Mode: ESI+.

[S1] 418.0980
102.055 4
106.050 41 [C3H8NO3+]
113.023 7 [C5H5O3+]
131.034 5 [C5H7O4+]
137.023 100 [C7H5O3+]
138.027 4
141.018 3
144.065 12 [C6H10NO3+]
159.029 5 [C6H7O5+]
196.060 6 [C9H10NO4+]
224.055 17 [C10H10NO5+]
242.066 70 [C10H12NO6+]
243.069 4
ID: C16H20NO12+; most likely C16H19NO12 as [M+H]+. No structure assigned. Retention 0.6 min.

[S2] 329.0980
106.050 4 [C3H8NO3+]
116.071 8 [C5H10NO2+]
137.023 56 [C7H5O3+]
154.050 19 [C7H8NO3+]
157.061 22 [C6H9N2O3+]
196.060 100 [C9H10NO4+]
197.064 6
206.045 8 [C10H8NO4+]
224.055 60 [C10H10NO5+]
225.059 4
293.077 6 [C13H13N2O6+ (loss of 2 H2O)]
ID: C13H17N2O8+; most likely C13H16N2O8 as [M+H]+. No structure assigned. Retention 0.7 min.
Possible structures for C13H16N2O8 [M+H]+ (probability): O=C(NC(CO)C(=O)NC(CO)C(=O)O)c1cccc(O)c1O (in silico) (9%) | NC(CO)C(=O)OCC(NC(=O)c1cccc(O)c1O)C(=O)O (3%) | none of these (88%)

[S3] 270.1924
182.165 1
183.149 4 [C10H19N2O+ (loss of C2H5N3O)]
210.160 2 [C11H20N3O+ (loss of CH4N2O)]
211.144 43 [C11H19N2O2+ (loss of CH5N3)]
212.148 2
253.166 15 [C12H21N4O2+ (loss of NH3)]
270.192 100 [precursor]
ID: C12H24N5O2+; most likely C12H23N5O2 as [M+H]+. No structure assigned. Retention 0.8 min.
Possible structures for C12H23N5O2 [M+H]+ (probability): cyclo(L-Leu-Arg), CC(C)CC1NC(=O)C(CCCNC(=N)N)NC1=O (43%) | CCC(C)C1NC(=O)C(CCCNC(=N)N)NC1=O (in silico) (4%) | none of these (53%)

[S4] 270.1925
106.050 3
118.086 3 [C5H12NO2+]
166.013 4
182.165 1
183.113 10 [C9H15N2O2+ (loss of C3H9N3)]
183.149 3 [C10H19N2O+ (loss of C2H5N3O)]
184.024 2
210.160 2 [C11H20N3O+ (loss of CH4N2O)]
211.108 1
211.144 41 [C11H19N2O2+ (loss of CH5N3)]
212.147 2
229.118 4
253.166 15 [C12H21N4O2+ (loss of NH3)]
270.192 100 [precursor]
ID: C12H24N5O2+; most likely C12H23N5O2 as [M+H]+. No structure assigned. Retention 0.9 min.
Possible structures for C12H23N5O2 [M+H]+ (probability): cyclo(L-Leu-Arg), CC(C)CC1NC(=O)C(CCCNC(=N)N)NC1=O (50%) | CCC(C)C1NC(=O)C(CCCNC(=N)N)NC1=O (in silico) (6%) | none of these (44%)

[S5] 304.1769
106.050 6
199.006 7
217.017 8
217.134 4 [C13H17N2O+ (loss of C2H5N3O)]
244.144 5 [C14H18N3O+ (loss of CH4N2O)]
245.128 54 [C14H17N2O2+ (loss of CH5N3)]
246.132 4
263.100 3
287.150 16 [C15H19N4O2+ (loss of NH3)]
304.177 100 [precursor]
ID: C15H22N5O2+; most likely C15H21N5O2 as [M+H]+. No structure assigned. Likely class: Carboxylic acids and derivatives. Retention 0.9 min.
Possible structures for C15H21N5O2 [M+H]+ (probability): N=C(N)NCCCC1NC(=O)C(Cc2ccccc2)NC1=O (45%) | none of these (55%)

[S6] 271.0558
106.050 56
166.013 100 [C7H4NO4+]
167.017 4
183.113 4
184.024 41 [C7H6NO5+ (loss of C3H5NO2)]
271.056 8 [precursor]
ID: C10H11N2O7+; most likely C10H10N2O7 as [M+H]+. No structure assigned. Likely class: Carboxylic acids and derivatives. Retention 1.0 min.

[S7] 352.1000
159.005 6 [C7H4NaO3+]
173.021 22 [C8H6NaO3+]
177.016 4 [C7H6NaO4+]
185.042 4 [C6H10NaO5+]
190.047 100 [C8H9NNaO3+]
191.051 5
282.018 5
335.037 10
352.100 100 [precursor]
ID: C14H19NNaO8+; most likely C14H19NO8 as [M+Na]+. No structure assigned. Retention 1.0 min.

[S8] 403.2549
100.039 5 [C4H6NO2+]
168.102 12 [C9H14NO2+]
185.128 100 [C9H17N2O2+]
186.132 4
201.123 5
203.139 5 [C9H19N2O3+]
219.134 20 [C9H19N2O4+]
285.145 5 [C13H21N2O5+]
301.139 6 [C13H21N2O6+]
303.239 13 [C14H31N4O3+]
403.255 68 [precursor]
ID: C18H35N4O6+; most likely C18H34N4O6 as [M+H]+. No structure assigned. Likely class: Fatty Acyls. Retention 1.1 min.
Possible structures for C18H34N4O6 [M+H]+ (probability): NCCCCCNC(=O)CCC(=O)N(O)CCCCCNC(=O)CCC(=O)O (in silico) (13%) | NCCCCCN(O)C(=O)CCC(=O)NCCCCCN(O)C(=O)CCC=O (6%) | none of these (81%)

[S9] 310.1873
167.118 1
194.129 6 [C10H16N3O+]
195.113 41 [C10H15N2O2+]
196.116 2
237.134 11 [C11H17N4O2+ (loss of C3H7NO)]
238.119 2
254.161 12 [C11H20N5O2+ (loss of C3H4O)]
293.161 2 [C14H21N4O3+ (loss of NH3)]
310.187 100 [precursor]
ID: C14H24N5O3+; most likely C14H23N5O3 as [M+H]+. No structure assigned. Likely class: Carboxylic acids and derivatives. Retention 1.2 min.

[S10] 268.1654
209.128 100 [C11H17N2O2+ (loss of C2H5NO)]
210.132 5
226.155 55 [C11H20N3O2+ (loss of C2H2O)]
250.155 3
268.165 98 [precursor]
ID: C13H22N3O3+; most likely C13H21N3O3 as [M+H]+. No structure assigned. Retention 1.2 min.
Possible structures for C13H21N3O3 [M+H]+ (probability): CC(=O)NCCCCC1NC(=O)C2CCCN2C1=O (in silico) (21%) | none of these (79%)

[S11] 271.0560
106.050 57
166.013 100 [C7H4NO4+]
167.017 4
183.040 4 [C7H7N2O4+ (loss of C3H4O3)]
184.024 44 [C7H6NO5+ (loss of C3H5NO2)]
271.056 8 [precursor]
ID: C10H11N2O7+; most likely C10H10N2O7 as [M+H]+. No structure assigned. Retention 1.2 min.

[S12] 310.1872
194.129 7 [C10H16N3O+]
195.113 43 [C10H15N2O2+]
196.116 2
237.134 11 [C11H17N4O2+ (loss of C3H7NO)]
238.118 2 [C11H16N3O3+ (loss of C3H8N2)]
254.161 12 [C11H20N5O2+ (loss of C3H4O)]
293.161 2 [C14H21N4O3+ (loss of NH3)]
310.187 100 [precursor]
ID: C14H24N5O3+; most likely C14H23N5O3 as [M+H]+. No structure assigned. Likely class: Carboxylic acids and derivatives. Retention 1.2 min.

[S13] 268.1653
126.091 4
209.128 100 [C11H17N2O2+ (loss of C2H5NO)]
210.132 5
226.155 53 [C11H20N3O2+ (loss of C2H2O)]
250.155 3
268.165 97 [precursor]
ID: C13H22N3O3+; most likely C13H21N3O3 as [M+H]+. No structure assigned. Likely class: Carboxylic acids and derivatives. Retention 1.3 min.
Possible structures for C13H21N3O3 [M+H]+ (probability): CC(=O)NCCCCC1NC(=O)C2CCCN2C1=O (in silico) (21%) | none of these (79%)

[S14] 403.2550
100.039 4 [C4H6NO2+]
168.102 11 [C9H14NO2+]
185.128 100 [C9H17N2O2+]
186.132 5
201.123 4
219.134 18 [C9H19N2O4+]
301.139 5 [C13H21N2O6+]
303.239 15 [C14H31N4O3+]
403.255 66 [precursor]
ID: C18H35N4O6+; most likely C18H34N4O6 as [M+H]+. No structure assigned. Likely class: Fatty Acyls. Retention 1.3 min.
Possible structures for C18H34N4O6 [M+H]+ (probability): NCCCCCNC(=O)CCC(=O)N(O)CCCCCNC(=O)CCC(=O)O (in silico) (13%) | NCCCCCN(O)C(=O)CCC(=O)NCCCCCN(O)C(=O)CCC=O (6%) | none of these (81%)

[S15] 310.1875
178.072 1
194.129 7 [C10H16N3O+]
195.113 41 [C10H15N2O2+]
196.116 2
237.135 11 [C11H17N4O2+ (loss of C3H7NO)]
238.119 1
254.161 11 [C11H20N5O2+ (loss of C3H4O)]
293.162 2
310.187 100 [precursor]
ID: C14H24N5O3+; most likely C14H23N5O3 as [M+H]+. No structure assigned. Retention 1.3 min.

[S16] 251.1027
124.039 4
136.076 95 [C8H10NO+]
137.079 4
146.060 10 [C9H8NO+]
148.076 100 [C9H10NO+]
149.079 4
163.087 10 [C9H11N2O+ (loss of C3H4O3)]
165.102 36 [C9H13N2O+ (loss of C3H2O3)]
189.102 7 [C11H13N2O+ (loss of CH2O3)]
191.081 24 [C10H11N2O2+ (loss of C2H4O2)]
192.065 4 [C10H10NO3+ (loss of C2H5NO)]
205.097 14 [C11H13N2O2+ (loss of CH2O2)]
207.113 58 [C11H15N2O2+ (loss of CO2)]
208.116 3
209.092 24 [C10H13N2O3+ (loss of C2H2O)]
215.081 18 [C12H11N2O2+ (loss of 2 H2O)]
223.108 3
233.092 33 [C12H13N2O3+ (loss of H2O)]
251.103 85 [precursor]
ID: C12H15N2O4+; most likely C12H14N2O4 as [M+H]+. No structure assigned. Retention 1.3 min.

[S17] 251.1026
124.039 3
136.076 95 [C8H10NO+]
137.079 3
146.060 11 [C9H8NO+]
148.076 100 [C9H10NO+]
149.079 4
163.087 9 [C9H11N2O+ (loss of C3H4O3)]
165.102 35 [C9H13N2O+ (loss of C3H2O3)]
189.102 8 [C11H13N2O+ (loss of CH2O3)]
191.081 24 [C10H11N2O2+ (loss of C2H4O2)]
192.065 4
205.097 13 [C11H13N2O2+ (loss of CH2O2)]
207.113 58 [C11H15N2O2+ (loss of CO2)]
208.116 4
209.092 24 [C10H13N2O3+ (loss of C2H2O)]
215.081 17 [C12H11N2O2+ (loss of 2 H2O)]
223.108 4
233.092 32 [C12H13N2O3+ (loss of H2O)]
251.102 83 [precursor]
ID: C12H15N2O4+; most likely C12H14N2O4 as [M+H]+. No structure assigned. Retention 1.5 min.

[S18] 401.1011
130.050 17 [C5H8NO3+]
184.043 9 [C8H10NO2S+]
191.016 10 [C10H7O2S+]
208.043 40 [C10H10NO2S+]
236.037 26 [C11H10NO3S+]
237.021 19 [C11H9O4S+]
250.053 42 [C12H12NO3S+]
254.048 77 [C11H12NO4S+]
270.043 14 [C11H12NO5S+]
277.064 18 [C13H13N2O3S+]
278.048 34 [C13H12NO4S+]
295.075 19 [C13H15N2O4S+]
296.059 50 [C13H14NO5S+]
313.085 100 [C13H17N2O5S+ (loss of C3H4O3)]
314.088 7
323.069 25 [C14H15N2O5S+ (loss of C2H6O3)]
337.085 11 [C15H17N2O5S+ (loss of CH2O2 + H2O)]
341.080 8 [C14H17N2O6S+ (loss of C2H4O2)]
342.064 10 [C14H16NO7S+ (loss of C2H5NO)]
355.096 56 [C15H19N2O6S+ (loss of CH2O2)]
359.091 43 [C14H19N2O7S+ (loss of C2H2O)]
383.089 8 [C16H19N2O7S+ (loss of H2O)]
ID: C16H21N2O8S+; most likely C16H20N2O8S as [M+H]+. No structure assigned. Likely class: Carboxylic acids and derivatives. Retention 1.7 min.
Possible structures for C16H20N2O8S [M+H]+ (probability): CC(=O)NC(CSc1cc(CC(NC(C)=O)C(=O)O)cc(O)c1O)C(=O)O (in silico) (7%) | CC(=O)NC(CSc1c(CC(NC(C)=O)C(=O)O)ccc(O)c1O)C(=O)O (in silico) (3%) | none of these (90%)

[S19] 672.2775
355.142 1
372.145 1
419.138 1
424.154 1
454.151 2
456.167 1
463.079 1
472.161 6
506.242 1
524.252 1
526.171 1
537.225 2
554.167 7 [C26H25FN5O8+]
554.251 6
555.171 1
572.179 1 [C26H27FN5O9+]
572.262 23
573.264 4
610.278 2 [C30H37FN7O6+ (loss of CH2O3)]
654.267 6 [C31H37FN7O8+ (loss of H2O)]
655.250 3 [C31H36FN6O9+ (loss of NH3)]
672.278 100 [precursor]
ID: Ion C31H39FN7O9+; neutral C31H38FN7O9, RDBE 16; structure open. Retention 1.7 min.

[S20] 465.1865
110.071 4
116.071 4
195.091 5 [C13H11N2+]
285.123 78 [C16H17N2O3+]
286.126 7
303.134 100 [C16H19N2O4+]
304.137 10
378.045 3
428.181 4
447.176 33 [C22H27N2O8+ (loss of H2O)]
448.179 7
465.187 71 [precursor]
ID: C22H29N2O9+; most likely C22H28N2O9 as [M+H]+. No structure assigned. Likely class: Harmala alkaloids. Retention 1.7 min.

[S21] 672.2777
257.058 1
340.132 1
355.143 1
372.145 1
424.153 1
454.151 2
456.166 1
472.161 6
524.253 1
526.172 1
537.223 1
554.167 7 [C26H25FN5O8+]
554.251 6
555.170 1
555.252 1
572.177 1 [C26H27FN5O9+]
572.261 24
573.264 4
610.278 2 [C30H37FN7O6+ (loss of CH2O3)]
654.266 4 [C31H37FN7O8+ (loss of H2O)]
655.251 4 [C31H36FN6O9+ (loss of NH3)]
672.278 100 [precursor]
ID: Best formula C31H38FN7O9 as [M+H]+; not identified further. Retention 1.8 min.

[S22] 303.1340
128.107 6 [C7H14NO+]
148.060 8 [C5H10NO4+]
195.092 19 [C13H11N2+]
285.123 100 [C16H17N2O3+ (loss of H2O)]
286.127 9
303.134 62 [precursor]
ID: The ion is C16H19N2O4+. Retention 1.8 min.

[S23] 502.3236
116.071 7 [C5H10NO2+]
129.102 11 [C6H13N2O+]
148.060 3 [C5H10NO4+]
168.102 5 [C9H14NO2+]
184.097 8 [C9H14NO3+]
185.128 20 [C9H17N2O2+]
200.092 21 [C9H14NO4+]
201.123 18
235.144 5 [C13H19N2O2+]
243.134 4 [C11H19N2O4+]
261.145 9 [C11H21N2O5+]
267.134 8 [C13H19N2O4+]
285.145 11 [C13H21N2O5+]
303.239 67 [C14H31N4O3+]
304.243 6
318.202 22 [C14H28N3O5+]
347.112 5
351.239 4
369.249 15 [C18H33N4O4+]
385.245 11 [C18H33N4O5+]
484.313 4 [C23H42N5O6+ (loss of H2O)]
502.323 100 [precursor]
ID: C23H44N5O7+; most likely C23H43N5O7 as [M+H]+. No structure assigned. Retention 2.0 min.

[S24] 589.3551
168.102 10 [C9H14NO2+]
183.113 4 [C9H15N2O2+]
184.097 4 [C9H14NO3+]
185.128 20 [C9H17N2O2+]
187.108 26 [C8H15N2O3+]
201.123 26
205.118 9 [C8H17N2O4+]
219.134 17 [C9H19N2O4+]
267.134 23
271.129 9 [C12H19N2O5+]
285.144 6
287.124 5
301.139 4
305.218 4 [C13H29N4O4+]
319.234 6 [C14H31N4O4+]
371.229 32
385.244 29
386.247 4
405.234 54 [C17H33N4O7+]
406.237 6
489.340 14 [C22H45N6O6+]
589.355 100 [precursor]
ID: C26H49N6O9+; most likely C26H48N6O9 as [M+H]+. No structure assigned. Retention 2.0 min.

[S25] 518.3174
100.076 12 [C5H10NO+]
119.118 3
154.086 5 [C8H12NO2+]
182.081 10 [C9H12NO3+]
200.092 100 [C9H14NO4+]
201.095 6
201.123 35
283.129 3
301.139 9 [C13H21N2O6+]
318.202 8 [C14H28N3O5+]
319.234 50 [C14H31N4O4+]
320.237 5
400.208 11 [C18H30N3O7+]
518.318 62 [precursor]
ID: C23H44N5O8+; most likely C23H43N5O8 as [M+H]+. No structure assigned. Retention 2.1 min.
Possible structures for C23H43N5O8 [M+H]+ (probability): NCCCCCN(O)C(=O)CCC(=O)NCCCCCN(O)C(=O)CCC(=O)NCCCCC(=O)O (in silico) (9%) | CC(C)C(NC(=O)CCC(=O)N(O)CCCCCNC(=O)CCC(=O)N(O)CCCCCN)C(=O)O (in silico) (8%) | none of these (83%)

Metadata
Sample origin: Streptomyces sp.
Acquired on: Q Exactive
This injection: method: C18 reversed phase, positive mode DDA, Q Exactive; time: 14 days; material: culture extract; extract: methanol; medium: ISP-2 agar
Dataset: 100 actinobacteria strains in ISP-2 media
